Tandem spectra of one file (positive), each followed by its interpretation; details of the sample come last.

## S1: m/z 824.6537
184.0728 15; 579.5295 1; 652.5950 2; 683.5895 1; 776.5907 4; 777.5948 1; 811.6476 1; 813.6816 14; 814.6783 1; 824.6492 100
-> Level 3: PC O-40:4 | C48H90NO7P | [M+H]+. tR 476 s.
Peak formulas, by exact mass: m/z 184.0728 C5H15NO4P+; m/z 776.5907 C46H83NO6P+ (C2H8O lost); m/z 824.6492 precursor

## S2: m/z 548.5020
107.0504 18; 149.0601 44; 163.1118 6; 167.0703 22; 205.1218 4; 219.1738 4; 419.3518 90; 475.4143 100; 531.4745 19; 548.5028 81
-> The ion is C35H66NO3+. Class: Fatty Acyls. tR 488 s.
Peak formulas, by exact mass: m/z 149.0601 C9H9O2+; m/z 163.1118 C11H15O+; m/z 167.0703 C9H11O3+; m/z 419.3518 C27H47O3+; m/z 475.4143 C31H55O3+ (C4H11N lost); m/z 531.4745 C35H63O3+ (NH3 lost); m/z 548.5028 precursor

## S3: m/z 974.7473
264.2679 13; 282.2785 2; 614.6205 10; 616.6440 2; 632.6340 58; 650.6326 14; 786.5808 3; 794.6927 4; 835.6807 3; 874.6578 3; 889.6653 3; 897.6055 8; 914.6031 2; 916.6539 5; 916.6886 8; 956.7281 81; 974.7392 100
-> [M+H]+ of C54H103NO13. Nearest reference: Hex2Cer 18:1;O2/24:0; the fit is partial. Double-bond positions are not determined. Belongs to dihexosylceramide. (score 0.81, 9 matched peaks). tR 489 s.
Peak formulas, by exact mass: m/z 264.2679 C18H34N+; m/z 282.2785 C18H36NO+; m/z 614.6205 C42H80NO+; m/z 632.6340 C42H82NO2+; m/z 974.7392 precursor

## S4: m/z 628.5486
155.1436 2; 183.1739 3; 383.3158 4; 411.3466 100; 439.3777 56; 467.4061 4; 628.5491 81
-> Lipid: TG 34:0 (C37H70O6, [M+NH4]+). tR 490 s.
Peak formulas, by exact mass: m/z 383.3158 C23H43O4+; m/z 411.3466 C25H47O4+; m/z 439.3777 C27H51O4+; m/z 467.4061 C29H55O4+; m/z 628.5491 precursor

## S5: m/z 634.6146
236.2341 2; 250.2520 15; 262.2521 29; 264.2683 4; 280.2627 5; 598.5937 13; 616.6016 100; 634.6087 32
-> C41H80NO3+; most likely C41H79NO3 as [M+H]+. No structure assigned. tR 496 s.
Peak formulas, by exact mass: m/z 250.2520 C17H32N+; m/z 262.2521 C18H32N+; m/z 264.2683 C18H34N+; m/z 280.2627 C18H34NO+; m/z 598.5937 C41H76NO+ (2 H2O lost); m/z 616.6016 C41H78NO2+ (H2O lost); m/z 634.6087 precursor

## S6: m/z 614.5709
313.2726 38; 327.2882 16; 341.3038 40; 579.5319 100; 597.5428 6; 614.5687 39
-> DG 34:0, C37H72O5, [M+NH4]+; diacylglycerol by its class-specific fragments. tR 501 s.
Peak formulas, by exact mass: m/z 313.2726 C19H37O3+; m/z 327.2882 C20H39O3+; m/z 341.3038 C21H41O3+; m/z 579.5319 C37H71O4+ (H2O + NH3 lost); m/z 597.5428 C37H73O5+ (NH3 lost); m/z 614.5687 precursor

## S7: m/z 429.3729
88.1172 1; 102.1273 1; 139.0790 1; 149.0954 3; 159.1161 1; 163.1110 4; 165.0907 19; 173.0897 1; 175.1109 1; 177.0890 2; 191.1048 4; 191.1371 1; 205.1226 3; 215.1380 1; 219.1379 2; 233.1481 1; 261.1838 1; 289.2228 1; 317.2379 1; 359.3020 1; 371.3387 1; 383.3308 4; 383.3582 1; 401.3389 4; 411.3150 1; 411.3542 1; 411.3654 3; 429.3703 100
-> The ion is C29H49O2+. tR 503 s.
Peak formulas, by exact mass: m/z 149.0954 C10H13O+; m/z 163.1110 C11H15O+; m/z 165.0907 C10H13O2+; m/z 175.1109 C12H15O+; m/z 205.1226 C13H17O2+; m/z 219.1379 C14H19O2+; m/z 261.1838 C17H25O2+; m/z 383.3308 C27H43O+ (C2H6O lost); m/z 401.3389 C27H45O2+ (C2H4 lost); m/z 429.3703 precursor

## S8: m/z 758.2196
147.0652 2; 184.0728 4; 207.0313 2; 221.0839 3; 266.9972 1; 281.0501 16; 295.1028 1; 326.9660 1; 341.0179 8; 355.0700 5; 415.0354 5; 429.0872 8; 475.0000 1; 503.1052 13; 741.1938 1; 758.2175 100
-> No confident match or formula. tR 510 s.

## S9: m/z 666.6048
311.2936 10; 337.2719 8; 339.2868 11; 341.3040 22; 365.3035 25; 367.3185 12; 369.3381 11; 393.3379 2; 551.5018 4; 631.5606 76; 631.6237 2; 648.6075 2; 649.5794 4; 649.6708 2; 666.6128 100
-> [M+NH4]+ of DG 38:2, C41H76O5 (rule-based lipid annotation). tR 511 s.
Peak formulas, by exact mass: m/z 311.2936 C20H39O2+; m/z 337.2719 C21H37O3+; m/z 341.3040 C21H41O3+; m/z 365.3035 C23H41O3+; m/z 367.3185 C23H43O3+; m/z 369.3381 C23H45O3+; m/z 551.5018 C35H67O4+; m/z 649.5794 C41H77O5+ (NH3 lost)

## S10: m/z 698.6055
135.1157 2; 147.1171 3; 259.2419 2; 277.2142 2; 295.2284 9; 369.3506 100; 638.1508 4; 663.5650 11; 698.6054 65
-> C45H80NO4+; most likely C45H76O4 as [M+NH4]+. No structure assigned. Class: Steroids and steroid derivatives. tR 511 s.
Peak formulas, by exact mass: m/z 295.2284 C18H31O3+; m/z 369.3506 C27H45+; m/z 698.6054 precursor

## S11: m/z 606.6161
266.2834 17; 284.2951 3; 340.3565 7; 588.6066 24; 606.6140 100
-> The ion is C40H80NO2+. Class: Sphingolipids. tR 513 s.
Chance of each structure for C40H79NO2 [M+H]+: N-[(E,2S,3R)-3-hydroxyoctadec-4-en-2-yl]docosanamide, CCCCCCCCCCCCCC=CC(O)C(C)NC(=O)CCCCCCCCCCCCCCCCCCCCC: 0.43; CCCCCCCCCCCCCC=CC(O)CCNC(=O)CCCCCCCCCCCCCCCCCCCCC (in silico): 0.03; CCCCCCCCCCCCCC=CCC(CO)NC(=O)CCCCCCCCCCCCCCCCCCCCC (in silico): 0.03; not listed: 0.51
Peak formulas, by exact mass: m/z 266.2834 C18H36N+; m/z 284.2951 C18H38NO+; m/z 340.3565 C22H46NO+; m/z 588.6066 C40H78NO+ (H2O lost); m/z 606.6140 precursor

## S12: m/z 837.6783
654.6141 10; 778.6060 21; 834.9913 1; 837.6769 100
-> [M+Na]+ of SM 42:1;O2, C47H95N2O6P. tR 514 s.
Peak formulas, by exact mass: m/z 778.6060 C44H86NNaO6P+ (C3H9N lost); m/z 837.6769 precursor

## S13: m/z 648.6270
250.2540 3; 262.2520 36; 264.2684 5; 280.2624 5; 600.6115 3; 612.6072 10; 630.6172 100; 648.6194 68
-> Level 3: related to Cer 42:0;O2, with -H4 (-4.0313 Da). Ion C42H82NO3+, neutral C42H81NO3. Suggests four fewer hydrogens (two more double bonds or rings). The scaffold is a hypothesis. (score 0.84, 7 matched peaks). tR 516 s.
Peak formulas, by exact mass: m/z 250.2540 C17H32N+; m/z 262.2520 C18H32N+; m/z 264.2684 C18H34N+; m/z 280.2624 C18H34NO+; m/z 612.6072 C42H78NO+ (2 H2O lost); m/z 630.6172 C42H80NO2+ (H2O lost)

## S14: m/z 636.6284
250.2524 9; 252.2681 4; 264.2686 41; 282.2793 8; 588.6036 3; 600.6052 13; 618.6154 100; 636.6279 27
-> Fragments are those of a ceramide. Mass fits Cer 18:1;O2/23:0, C41H81NO3, as [M+H]+. Double-bond positions are not determined. tR 520 s.
Peak formulas, by exact mass: m/z 250.2524 C17H32N+; m/z 264.2686 C18H34N+; m/z 282.2793 C18H36NO+; m/z 600.6052 C41H78NO+ (2 H2O lost); m/z 618.6154 C41H80NO2+ (H2O lost); m/z 636.6279 precursor

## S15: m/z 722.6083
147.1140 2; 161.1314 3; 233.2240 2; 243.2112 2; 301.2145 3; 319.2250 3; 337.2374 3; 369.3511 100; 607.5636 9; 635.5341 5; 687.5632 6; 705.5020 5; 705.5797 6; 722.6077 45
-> [M+NH4]+ of CE 20:4;O2, C47H76O4. tR 521 s.
Peak formulas, by exact mass: m/z 369.3511 C27H45+; m/z 607.5636 C39H75O4+; m/z 705.5797 C47H77O4+ (NH3 lost); m/z 722.6077 precursor

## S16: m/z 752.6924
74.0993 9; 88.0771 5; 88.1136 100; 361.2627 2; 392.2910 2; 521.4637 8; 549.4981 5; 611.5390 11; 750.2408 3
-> No confident match or formula. tR 524 s.

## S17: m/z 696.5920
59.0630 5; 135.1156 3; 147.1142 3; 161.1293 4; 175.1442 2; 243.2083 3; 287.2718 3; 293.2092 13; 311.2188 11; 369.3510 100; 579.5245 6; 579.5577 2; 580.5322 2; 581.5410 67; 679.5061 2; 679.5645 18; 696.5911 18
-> The ion is C45H78NO4+. Class: Steroids and steroid derivatives. tR 526 s.
Peak formulas, by exact mass: m/z 293.2092 C18H29O3+; m/z 369.3510 C27H45+; m/z 679.5645 C45H75O4+ (NH3 lost); m/z 696.5911 precursor

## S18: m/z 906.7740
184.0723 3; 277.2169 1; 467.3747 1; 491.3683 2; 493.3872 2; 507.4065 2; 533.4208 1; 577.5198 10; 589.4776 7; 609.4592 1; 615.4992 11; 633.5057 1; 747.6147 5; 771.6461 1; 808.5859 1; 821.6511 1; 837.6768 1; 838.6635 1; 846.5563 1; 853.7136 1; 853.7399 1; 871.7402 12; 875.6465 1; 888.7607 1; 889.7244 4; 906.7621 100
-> Ion formula probably C55H104NO8+. tR 528 s.
Peak formulas, by exact mass: m/z 184.0723 C9H12O4+•; m/z 277.2169 C18H29O2+; m/z 467.3747 C28H51O5+; m/z 491.3683 C37H47+; m/z 493.3872 C30H53O5+; m/z 507.4065 C31H55O5+; m/z 533.4208 C33H57O5+; m/z 577.5198 C37H69O4+; m/z 633.5057 C39H69O6+; m/z 747.6147 C46H83O7+; m/z 871.7402 C55H99O7+ (H2O + NH3 lost); m/z 888.7607 C55H102NO7+ (H2O lost)

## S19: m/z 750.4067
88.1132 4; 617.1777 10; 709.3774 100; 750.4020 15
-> No annotation. tR 539 s.

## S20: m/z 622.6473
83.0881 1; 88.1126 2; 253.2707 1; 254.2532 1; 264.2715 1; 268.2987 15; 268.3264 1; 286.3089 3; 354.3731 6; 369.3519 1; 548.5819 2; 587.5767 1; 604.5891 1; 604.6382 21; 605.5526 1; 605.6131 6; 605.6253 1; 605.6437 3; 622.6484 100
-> C41H84NO2+; most likely C41H83NO2 as [M+H]+. No structure assigned. Class: Fatty Acyls. tR 546 s.
Chance of each structure for C41H83NO2 [M+H]+: CCCCCCCCCCCCCCCCCCCCCCC(=O)NC(C)C(O)CCCCCCCCCCCCCCC (in silico): 0.19; not listed: 0.81
Peak formulas, by exact mass: m/z 88.1126 C5H14N+; m/z 268.2987 C18H38N+; m/z 286.3089 C18H40NO+; m/z 354.3731 C23H48NO+; m/z 604.6382 C41H82NO+ (H2O lost); m/z 605.6253 C41H81O2+ (NH3 lost); m/z 622.6484 precursor

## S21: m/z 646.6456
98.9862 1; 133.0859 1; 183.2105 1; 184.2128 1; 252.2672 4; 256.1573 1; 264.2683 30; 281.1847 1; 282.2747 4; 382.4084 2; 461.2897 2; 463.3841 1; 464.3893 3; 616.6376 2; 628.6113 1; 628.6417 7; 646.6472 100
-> Level 4: C43H84NO2+. tR 546 s.
Peak formulas, by exact mass: m/z 252.2672 C17H34N+; m/z 264.2683 C18H34N+; m/z 616.6376 C42H82NO+ (CH2O lost); m/z 628.6417 C43H82NO+ (H2O lost); m/z 646.6472 precursor

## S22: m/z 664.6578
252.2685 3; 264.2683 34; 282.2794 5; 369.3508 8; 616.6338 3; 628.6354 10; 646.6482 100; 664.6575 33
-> Cer 18:1;O2/25:0, C43H85NO3, [M+H]+; ceramide by its class-specific fragments. Double-bond positions are not determined. tR 547 s.
Peak formulas, by exact mass: m/z 264.2683 C18H34N+; m/z 282.2794 C18H36NO+; m/z 628.6354 C43H82NO+ (2 H2O lost); m/z 646.6482 C43H84NO2+ (H2O lost); m/z 664.6575 precursor

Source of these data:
Source: Homo sapiens
This injection: material: postmortem serum; method: positive mode; clinical group: Sudden Infant Death Syndrome
Project: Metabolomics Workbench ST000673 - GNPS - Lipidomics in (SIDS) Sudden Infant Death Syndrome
Tags: Metabolomics Workbench, ST000673, MS analysis
Repository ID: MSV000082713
